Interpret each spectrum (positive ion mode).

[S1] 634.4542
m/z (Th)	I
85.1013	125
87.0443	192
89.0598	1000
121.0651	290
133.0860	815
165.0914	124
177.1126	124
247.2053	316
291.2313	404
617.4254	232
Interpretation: C33H60O10, [M+NH4]+: Nonoxynol-9 or an isomer (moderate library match). CCCCCCCCCc1ccc(OCCOCCOCCOCCOCCOCCOCCOCCOCCO)cc1. Retention 322 s.
Peak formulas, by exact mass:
85.1013: C6H13+
87.0443: C4H7O2+
89.0598: C4H9O2+
121.0651: C8H9O+
133.0860: C6H13O3+
165.0914: C10H13O2+
177.1126: C8H17O4+
247.2053: C17H27O+
291.2313: C19H31O2+
617.4254: C33H61O10+

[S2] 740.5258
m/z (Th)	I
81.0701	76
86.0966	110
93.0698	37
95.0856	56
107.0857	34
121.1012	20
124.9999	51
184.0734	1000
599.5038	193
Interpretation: The ion is C41H75NO8P+. Confidence 1.00. Retention 326 s.
Peak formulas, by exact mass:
81.0701: C6H9+
86.0966: C5H12N+
95.0856: C7H11+
124.9999: C2H6O4P+
184.0734: C5H15NO4P+
599.5038: C39H67O4+

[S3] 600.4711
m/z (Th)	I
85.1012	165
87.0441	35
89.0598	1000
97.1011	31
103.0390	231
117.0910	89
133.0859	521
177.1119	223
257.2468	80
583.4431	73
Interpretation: [M+NH4]+ of C30H62O10. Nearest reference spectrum Polidocanol, CCCCCCCCCCCCOCCOCCOCCOCCOCCOCCOCCOCCOCCO; the fit is partial, so an isomer is as likely. The spectrum does not place double bonds or branches. Retention 326 s.
Peak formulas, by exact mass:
85.1012: C6H13+
89.0598: C4H9O2+
117.0910: C6H13O2+
133.0859: C6H13O3+
177.1119: C8H17O4+
257.2468: C16H33O2+

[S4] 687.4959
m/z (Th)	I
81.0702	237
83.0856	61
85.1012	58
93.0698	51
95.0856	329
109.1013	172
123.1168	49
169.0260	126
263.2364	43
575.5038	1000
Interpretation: C38H72O8P+; most likely C38H71O8P as [M+H]+. No structure assigned. Class: Glycerophospholipids. Confidence 0.99. Retention 330 s.
Peak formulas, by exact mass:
81.0702: C6H9+
83.0856: C6H11+
85.1012: C6H13+
93.0698: C7H9+
95.0856: C7H11+
109.1013: C8H13+
123.1168: C9H15+
169.0260: C4H10O5P+
263.2364: C18H31O+
575.5038: C37H67O4+
Structure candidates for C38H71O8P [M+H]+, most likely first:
30% CCCCCC=CCC=CCCCCCCCC(=O)OC(COC(=O)CCCCCCCCCCCCCCC)COP(=O)(O)OC
5% CCCCCC=CCC=CCCCCCCCC(=O)OCC(COP(=O)(O)OC)OC(=O)CCCCCCCCCCCCCCC (in silico)
65% other

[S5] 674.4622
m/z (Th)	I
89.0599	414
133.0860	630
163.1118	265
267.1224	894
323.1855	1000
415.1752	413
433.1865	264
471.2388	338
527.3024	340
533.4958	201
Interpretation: The ion is C39H64NO8+. Confidence 0.92. Retention 337 s.
Peak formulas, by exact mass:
163.1118: C11H15O+
267.1224: C14H19O5+
323.1855: C18H27O5+
433.1865: C23H29O8+

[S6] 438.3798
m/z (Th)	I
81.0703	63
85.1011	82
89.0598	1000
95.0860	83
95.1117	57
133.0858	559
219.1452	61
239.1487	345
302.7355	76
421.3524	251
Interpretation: C23H52NO6+; most likely C23H48O6 as [M+NH4]+. No structure assigned. Confidence 0.95. Retention 337 s.
Peak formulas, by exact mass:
81.0703: C6H9+
85.1011: C6H13+
95.0860: C7H11+
239.1487: C10H23O6+
421.3524: C23H49O6+
Structure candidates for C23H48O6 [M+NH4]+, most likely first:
30% 2-[2-[2-[2-(2-tridecoxyethoxy)ethoxy]ethoxy]ethoxy]ethanol, CCCCCCCCCCCCCOCCOCCOCCOCCOCCO
70% other

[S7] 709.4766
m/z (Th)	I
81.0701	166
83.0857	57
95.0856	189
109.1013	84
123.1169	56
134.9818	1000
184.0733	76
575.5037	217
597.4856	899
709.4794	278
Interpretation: C38H71NaO8P+; most likely C38H71O8P as [M+Na]+. No structure assigned. Confidence 0.99. Retention 338 s.
Peak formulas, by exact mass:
81.0701: C6H9+
83.0857: C6H11+
95.0856: C7H11+
109.1013: C8H13+
123.1169: C9H15+
134.9818: CH5NaO4P+
709.4794: C38H71NaO8P+ (precursor)
Structure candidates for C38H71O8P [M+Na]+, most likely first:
30% CCCCCC=CCC=CCCCCCCCC(=O)OC(COC(=O)CCCCCCCCCCCCCCC)COP(=O)(O)OC
5% CCCCCC=CCC=CCCCCCCCC(=O)OCC(COP(=O)(O)OC)OC(=O)CCCCCCCCCCCCCCC (in silico)
4% CCCCCCC=CCC=CCCCCCCCC(=O)OC(COC(=O)CCCCCCCCCCCCCC)COP(=O)(O)OC
3% CCCCCC=CCC=CCCCCCCCCCC(=O)OC(COC(=O)CCCCCCCCCCCCC)COP(=O)(O)OC
58% other

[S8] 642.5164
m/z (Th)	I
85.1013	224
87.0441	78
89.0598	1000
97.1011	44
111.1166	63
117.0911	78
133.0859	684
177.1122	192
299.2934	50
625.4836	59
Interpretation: Level 3: related to the [M+NH4]+ ion of Polidocanol, CCCCCCCCCCCCOCCOCCOCCOCCOCCOCCOCCOCCOCCO, with +C3H6 (+42.0470 Da). Likely C33H68O10, observed as [M+NH4]+. Treat the relationship as a lead only. Retention 347 s.
Peak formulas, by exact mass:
85.1013: C6H13+
87.0441: C4H7O2+
89.0598: C4H9O2+
97.1011: C7H13+
111.1166: C8H15+
117.0911: C6H13O2+
133.0859: C6H13O3+
177.1122: C8H17O4+
299.2934: C19H39O2+

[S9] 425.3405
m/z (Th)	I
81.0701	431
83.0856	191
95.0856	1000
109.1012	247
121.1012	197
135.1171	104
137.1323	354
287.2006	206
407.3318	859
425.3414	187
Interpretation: The ion is C29H45O2+. Class: Steroids and steroid derivatives. Confidence 0.97. Retention 348 s.
Peak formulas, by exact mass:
81.0701: C6H9+
83.0856: C6H11+
95.0856: C7H11+
109.1012: C8H13+
121.1012: C9H13+
135.1171: C10H15+
137.1323: C10H17+
287.2006: C19H27O2+
407.3318: C29H43O+
425.3414: C29H45O2+ (precursor)

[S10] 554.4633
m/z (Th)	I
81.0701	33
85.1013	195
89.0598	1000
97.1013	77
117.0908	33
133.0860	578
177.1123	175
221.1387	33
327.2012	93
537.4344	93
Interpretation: C29H64NO8+; most likely C29H60O8 as [M+NH4]+. No structure assigned. Confidence 0.99. Retention 348 s.
Peak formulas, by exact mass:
85.1013: C6H13+
97.1013: C7H13+
327.2012: C14H31O8+
537.4344: C29H61O8+
Structure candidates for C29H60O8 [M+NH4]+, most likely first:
48% CCCCCCCCCCCCCCCOCCOCCOCCOCCOCCOCCOCCO
52% other

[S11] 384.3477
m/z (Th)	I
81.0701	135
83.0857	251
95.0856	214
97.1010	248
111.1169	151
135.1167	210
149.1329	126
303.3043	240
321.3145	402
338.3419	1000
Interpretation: C23H46NO3+; most likely C23H45NO3 as [M+H]+. No structure assigned. Confidence 0.96. Retention 348 s.
Peak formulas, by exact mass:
81.0701: C6H9+
83.0857: C6H11+
95.0856: C7H11+
97.1010: C7H13+
111.1169: C8H15+
135.1167: C10H15+
149.1329: C11H17+
303.3043: C22H39+
321.3145: C22H41O+
338.3419: C22H44NO+
Structure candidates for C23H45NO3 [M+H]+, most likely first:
14% 23-amino-23-oxotricosanoic acid, NC(=O)CCCCCCCCCCCCCCCCCCCCCC(=O)O
86% other

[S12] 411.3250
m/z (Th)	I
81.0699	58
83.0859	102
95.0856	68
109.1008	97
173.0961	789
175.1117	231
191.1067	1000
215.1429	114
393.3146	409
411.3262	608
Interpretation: The ion is C28H43O2+. Class: Steroids and steroid derivatives. Confidence 1.00. Retention 352 s.
Peak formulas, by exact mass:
81.0699: C6H9+
83.0859: C6H11+
95.0856: C7H11+
109.1008: C8H13+
173.0961: C12H13O+
175.1117: C12H15O+
191.1067: C12H15O2+
215.1429: C15H19O+
393.3146: C28H41O+
411.3262: C28H43O2+ (precursor)

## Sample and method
Organism: Cucumis melo
MS platform: Q Exactive
Study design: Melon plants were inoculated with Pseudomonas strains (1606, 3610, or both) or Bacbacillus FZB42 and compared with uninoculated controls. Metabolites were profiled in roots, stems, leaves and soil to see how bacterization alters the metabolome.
Treatment: Pseudomonas 3610
Material: root
Dataset: bacterized plants
